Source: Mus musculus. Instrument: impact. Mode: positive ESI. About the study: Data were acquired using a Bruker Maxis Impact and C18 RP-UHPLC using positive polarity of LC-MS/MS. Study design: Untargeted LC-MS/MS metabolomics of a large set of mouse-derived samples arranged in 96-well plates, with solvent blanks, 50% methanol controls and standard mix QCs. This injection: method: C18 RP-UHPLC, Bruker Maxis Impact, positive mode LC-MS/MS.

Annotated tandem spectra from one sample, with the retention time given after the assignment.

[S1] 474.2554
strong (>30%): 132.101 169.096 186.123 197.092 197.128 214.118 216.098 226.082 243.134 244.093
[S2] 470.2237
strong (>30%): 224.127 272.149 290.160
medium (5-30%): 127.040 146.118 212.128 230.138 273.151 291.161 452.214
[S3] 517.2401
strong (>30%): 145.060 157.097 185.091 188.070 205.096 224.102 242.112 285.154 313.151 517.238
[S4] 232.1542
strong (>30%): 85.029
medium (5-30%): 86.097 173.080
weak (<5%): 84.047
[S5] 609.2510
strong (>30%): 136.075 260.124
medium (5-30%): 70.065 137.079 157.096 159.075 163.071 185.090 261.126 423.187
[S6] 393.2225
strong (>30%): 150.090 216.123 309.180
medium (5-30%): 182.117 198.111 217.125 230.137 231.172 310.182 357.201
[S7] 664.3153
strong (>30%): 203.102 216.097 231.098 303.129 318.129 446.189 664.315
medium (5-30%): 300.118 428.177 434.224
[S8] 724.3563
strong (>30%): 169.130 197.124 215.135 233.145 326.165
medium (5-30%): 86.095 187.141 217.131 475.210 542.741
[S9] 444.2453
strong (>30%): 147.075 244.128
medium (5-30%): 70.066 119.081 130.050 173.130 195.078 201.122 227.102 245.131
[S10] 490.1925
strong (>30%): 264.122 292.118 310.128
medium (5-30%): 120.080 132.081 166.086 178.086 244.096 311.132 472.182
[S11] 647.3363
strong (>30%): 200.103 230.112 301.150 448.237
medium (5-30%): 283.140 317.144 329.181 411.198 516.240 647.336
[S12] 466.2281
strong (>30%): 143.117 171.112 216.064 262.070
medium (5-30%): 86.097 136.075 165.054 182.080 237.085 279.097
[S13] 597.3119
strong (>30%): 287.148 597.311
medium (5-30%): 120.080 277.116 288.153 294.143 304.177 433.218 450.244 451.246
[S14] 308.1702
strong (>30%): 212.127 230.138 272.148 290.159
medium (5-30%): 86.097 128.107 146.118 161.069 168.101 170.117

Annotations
S1 (474.2554): Likely formula C20H35N5O8 ([M+H]+, ion C20H36N5O8+). Retention 138 s.
Possible structures for C20H35N5O8 [M+H]+ (probability): CC(C)CC(NC(=O)C(CCC(=O)O)NC(=O)C(CC(N)=O)NC(=O)C(N)C(C)C)C(=O)O (in silico) (0.11) | CCC(C)C(NC(=O)C(CCC(=O)O)NC(=O)C(CC(N)=O)NC(=O)C(N)C(C)C)C(=O)O (in silico) (0.04) | not listed (0.85)
Peaks: 244.093 C9H14N3O5+ | 243.134 C11H19N2O4+ | 226.082 C9H12N3O4+ | 216.098 C8H14N3O4+ | 214.118 C9H16N3O3+ | 197.128 C10H17N2O2+ | 197.092 C9H13N2O3+ | 186.123 C8H16N3O2+ | 169.096 C8H13N2O2+ | 132.101 C6H14NO2+
S2 (470.2237): Likely formula C19H35NO12 ([M+H]+, ion C19H36NO12+). Retention 65 s.
Peaks: 452.214 C19H34NO11+ loss of H2O | 290.160 C13H24NO6+ | 272.149 C13H22NO5+ | 230.138 C11H20NO4+ | 224.127 C12H18NO3+ | 212.128 C11H18NO3+ | 146.118 C7H16NO2+ | 127.040 C6H7O3+
S3 (517.2401): Likely formula C24H32N6O7 ([M+H]+, ion C24H33N6O7+). Likely class: Polypeptides. Retention 159 s.
Possible structures for C24H32N6O7 [M+H]+ (probability): CC(NC(=O)CNC(=O)C(CO)NC(=O)C1CCCN1)C(=O)NC(Cc1c[nH]c2ccccc12)C(=O)O (in silico) (0.23) | not listed (0.77)
Peaks: 517.238 C24H33N6O7+ (precursor) | 313.151 C13H21N4O5+ | 285.154 C12H21N4O4+ | 242.112 C10H16N3O4+ | 224.102 C10H14N3O3+ | 205.096 C11H13N2O2+ | 188.070 C11H10NO2+ | 157.097 C7H13N2O2+ | 145.060 C5H9N2O3+
S4 (232.1542): Composition C11H22NO4+; not identified further. Likely class: Fatty Acyls. Estimated probability 1.00. Retention 48 s.
Peaks: 173.080 C8H13O4+ loss of C3H9N | 86.097 C5H12N+ | 85.029 C4H5O2+
S5 (609.2510): Likely formula C26H36N6O11 ([M+H]+, ion C26H37N6O11+). Likely class: Polypeptides. Retention 60 s.
Peaks: 260.124 C10H18N3O5+ | 185.090 C6H11N5O2+• | 163.071 C5H11N2O4+ | 157.096 C7H13N2O2+ | 136.075 C8H10NO+ | 70.065 C4H8N+
S6 (393.2225): Likely formula C17H32N2O8 ([M+H]+, ion C17H33N2O8+). Likely class: Carboxylic acids and derivatives. Estimated probability 0.97. Retention 82 s.
Peaks: 357.201 C17H29N2O6+ loss of 2 H2O | 309.180 C16H25N2O4+ loss of CH8O4 | 231.172 C16H23O+ | 230.137 C11H20NO4+ | 216.123 C10H18NO4+ | 198.111 C10H16NO3+ | 182.117 C10H16NO2+
S7 (664.3153): Likely formula C26H45N7O13 ([M+H]+, ion C26H46N7O13+). Likely class: Carboxylic acids and derivatives. Estimated probability 0.94. Retention 74 s.
Possible structures for C26H45N7O13 [M+H]+ (probability): CC(C)CC(NC(=O)C(CO)NC(=O)C(CCC(N)=O)NC(=O)C(CO)NC(=O)C(CCC(=O)O)NC(=O)C(N)C(C)O)C(=O)O (in silico) (0.13) | not listed (0.87)
Peaks: 664.315 C26H46N7O13+ (precursor) | 216.097 C8H14N3O4+
S8 (724.3563): C39H44F2N9O3+ fits the precursor and fragments; [M+H]+ of C39H43F2N9O3. Structure not assigned. Retention 234 s.
Peaks: 86.095 C5H12N+
S9 (444.2453): Likely formula C19H33N5O7 ([M+H]+, ion C19H34N5O7+). Estimated probability 0.97. Retention 65 s.
Possible structures for C19H33N5O7 [M+H]+ (probability): CCC(C)C(NC(=O)C(N)CO)C(=O)N1CCCC1C(=O)NC(CCC(N)=O)C(=O)O (in silico) (0.13) | CC(C)CC(NC(=O)C(N)CO)C(=O)N1CCCC1C(=O)NC(CCC(N)=O)C(=O)O (in silico) (0.06) | not listed (0.81)
Peaks: 244.128 C10H18N3O4+ | 227.102 C10H15N2O4+ | 130.050 C5H8NO3+ | 119.081 C4H11N2O2+ | 70.066 C4H8N+
S10 (490.1925): Likely formula C21H31NO12 ([M+H]+, ion C21H32NO12+). Likely class: Carboxylic acids and derivatives. Estimated probability 0.99. Retention 34 s.
Possible structures for C21H31NO12 [M+H]+ (probability): O=C(O)C(Cc1ccccc1)NCC1(O)OCC(O)C(OC2OC(CO)C(O)C(O)C2O)C1O (0.24) | O=C(O)C(Cc1ccccc1)NCC1(O)OC(CO)C(OC2OC(CO)C(O)C(O)C2O)C1O (in silico) (0.06) | not listed (0.70)
Peaks: 472.182 C21H30NO11+ loss of H2O | 310.128 C15H20NO6+ | 292.118 C15H18NO5+ | 264.122 C14H18NO4+ | 244.096 C14H14NO3+ | 178.086 C10H12NO2+ | 166.086 C9H12NO2+ | 132.081 C9H10N+ | 120.080 C8H10N+
S11 (647.3363): Likely formula C26H46N8O11 ([M+H]+, ion C26H47N8O11+). Likely class: Carboxylic acids and derivatives. Estimated probability 0.94. Retention 83 s.
Possible structures for C26H46N8O11 [M+H]+ (probability): CC(C)CC(NC(=O)C(CO)NC(=O)C(CCC(N)=O)NC(=O)C(NC(=O)C(CCC(N)=O)NC(=O)C(C)N)C(C)O)C(=O)O (in silico) (0.19) | not listed (0.81)
Peaks: 647.336 C26H47N8O11+ (precursor) | 230.112 C9H16N3O4+ | 200.103 C8H14N3O3+
S12 (466.2281): Likely formula C21H31N5O7 ([M+H]+, ion C21H32N5O7+). Likely class: Polypeptides. Estimated probability 0.92. Retention 160 s.
Possible structures for C21H31N5O7 [M+H]+ (probability): CC(C)CC(NC(=O)CN)C(=O)NC(CC(N)=O)C(=O)NC(Cc1ccc(O)cc1)C(=O)O (in silico) (0.17) | CCC(C)C(NC(=O)CN)C(=O)NC(CC(N)=O)C(=O)NC(Cc1ccc(O)cc1)C(=O)O (in silico) (0.03) | not listed (0.80)
Peaks: 279.097 C13H15N2O5+ | 262.070 C13H12NO5+ | 237.085 C11H13N2O4+ | 216.064 C12H10NO3+ | 182.080 C9H12NO3+ | 171.112 C8H15N2O2+ | 165.054 C9H9O3+ | 143.117 C7H15N2O+ | 136.075 C8H10NO+ | 86.097 C5H12N+
S13 (597.3119): Likely formula C29H40N8O6 ([M+H]+, ion C29H41N8O6+). Likely class: Polypeptides. Estimated probability 0.95. Retention 163 s.
Possible structures for C29H40N8O6 [M+H]+ (probability): N=C(N)NCCCC(NC(=O)C(N)Cc1ccccc1)C(=O)NC(CCC(N)=O)C(=O)NC(Cc1ccccc1)C(=O)O (in silico) (0.23) | not listed (0.77)
Peaks: 597.311 C29H41N8O6+ (precursor) | 450.244 C20H32N7O5+ | 433.218 C20H29N6O5+ | 294.143 C14H20N3O4+ | 120.080 C8H10N+
S14 (308.1702): Likely formula C13H25NO7 ([M+H]+, ion C13H26NO7+). Likely class: Carboxylic acids and derivatives. Retention 61 s.
Peaks: 290.159 C13H24NO6+ loss of H2O | 272.148 C13H22NO5+ loss of 2 H2O | 230.138 C11H20NO4+ loss of C2H6O3 | 212.127 C11H18NO3+ loss of C2H8O4 | 170.117 C9H16NO2+ | 168.101 C9H14NO2+ | 146.118 C7H16NO2+ | 128.107 C7H14NO+ | 86.097 C5H12N+
